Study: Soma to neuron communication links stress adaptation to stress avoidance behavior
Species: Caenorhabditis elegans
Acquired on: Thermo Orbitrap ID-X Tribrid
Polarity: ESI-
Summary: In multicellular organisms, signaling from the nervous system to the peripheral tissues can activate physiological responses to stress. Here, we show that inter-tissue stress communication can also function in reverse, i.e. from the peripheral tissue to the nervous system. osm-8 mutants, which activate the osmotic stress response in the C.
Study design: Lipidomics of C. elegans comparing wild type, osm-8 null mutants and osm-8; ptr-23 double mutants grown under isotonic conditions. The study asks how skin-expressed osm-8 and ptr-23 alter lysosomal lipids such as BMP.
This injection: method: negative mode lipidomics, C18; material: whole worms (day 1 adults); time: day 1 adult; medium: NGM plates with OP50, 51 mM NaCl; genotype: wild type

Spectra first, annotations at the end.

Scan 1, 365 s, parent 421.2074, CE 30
59.0140:904[C2H3O2-] 98.0366:999 111.0452:855[C6H7O2-] 113.0611:885[C6H9O2-] 154.0375:761 412.2466:869
Scan 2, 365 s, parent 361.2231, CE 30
56.0873:148 59.0138:999[C2H3O2-] 83.9875:125 87.0091:223[C3H3O3-] 97.0660:151[C6H9O-]
Scan 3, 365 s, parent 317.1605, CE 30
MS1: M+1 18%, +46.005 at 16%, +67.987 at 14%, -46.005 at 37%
57.0346:310[C3H5O-] 59.0139:999[C2H3O2-] 87.0087:381[C3H3O3-] 87.0457:151[C4H7O2-] 99.0453:540[C5H7O2-] 113.0606:383[C6H9O2-] 212.2517:151 232.2908:143 257.1401:187[C13H21O5- loss of C2H4O2] 317.1595:342[C15H25O7- (precursor)]
Scan 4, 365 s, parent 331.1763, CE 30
59.0137:999[C2H3O2-] 87.0087:155[C3H3O3-] 137.0371:70 175.8258:72 271.1172:161 311.9734:81 331.1807:110
Scan 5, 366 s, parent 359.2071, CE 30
57.0347:119[C3H5O-] 59.0138:999[C2H3O2-] 71.0137:130[C3H3O2-] 87.0090:183[C3H3O3-] 113.0608:110[C6H9O2-]
Scan 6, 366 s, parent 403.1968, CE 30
57.0347:220[C3H5O-] 59.0137:999[C2H3O2-] 97.0657:364[C6H9O-] 113.0615:271[C6H9O2-] 179.8386:213 365.8393:184
Scan 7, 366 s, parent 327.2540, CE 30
59.0138:520[C2H3O2-] 66.0762:209 102.0913:201 327.2545:999[C19H35O4- (precursor)]
Scan 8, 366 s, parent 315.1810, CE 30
57.0346:139[C3H5O-] 59.0137:999[C2H3O2-] 87.0088:354[C3H3O3-] 101.9207:163 315.1834:310[C16H27O6- (precursor)]
Scan 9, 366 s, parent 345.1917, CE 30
59.0138:999[C2H3O2-] 87.0088:263[C3H3O3-] 97.0662:181[C6H9O-] 103.1016:116 113.0614:241[C6H9O2-]
Scan 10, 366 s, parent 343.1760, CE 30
57.0349:261[C3H5O-] 59.0139:999[C2H3O2-] 87.0086:369[C3H3O3-] 113.0599:266[C6H9O2-] 283.2658:884
Scan 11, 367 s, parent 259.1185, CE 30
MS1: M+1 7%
57.0344:187[C3H5O-] 59.0139:592[C2H3O2-] 87.0086:905[C3H3O3-] 90.0885:145 99.0459:215[C5H7O2-] 113.0607:146[C6H9O2-] 143.0720:133[C7H11O3-] 259.1194:999[C12H19O6- (precursor)]
Scan 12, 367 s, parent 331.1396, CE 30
59.0139:999[C2H3O2-] 87.0086:117[C3H3O3-] 99.0456:74[C5H7O2-] 271.1190:163[C13H19O6- loss of C2H4O2]

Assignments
1 (421.2074): Composition C19H33O10-; not identified further. Another ion of the same compound would help confirm this. Estimated probability 0.93.
2 (361.2231): Composition C18H33O7-; not identified further. Estimated probability 0.93.
3 (317.1605): Composition C15H25O7-; not identified further. Estimated probability 0.92.
4 (331.1763): Composition C16H27O7-; not identified further. Estimated probability 0.98.
5 (359.2071): Composition C18H31O7-; not identified further.
6 (403.1968): Composition C19H31O9-; not identified further. Estimated probability 0.99.
7 (327.2540): Composition C19H35O4-; not identified further. Estimated probability 0.91.
8 (315.1810): Composition C16H27O6-; not identified further.
9 (345.1917): Composition C17H29O7-; not identified further.
10 (343.1760): Composition C17H27O7-; not identified further. Estimated probability 0.90.
11 (259.1185): Composition C12H19O6-; not identified further. Estimated probability 1.00.
12 (331.1396): Composition C15H23O8-; not identified further. Estimated probability 0.99.
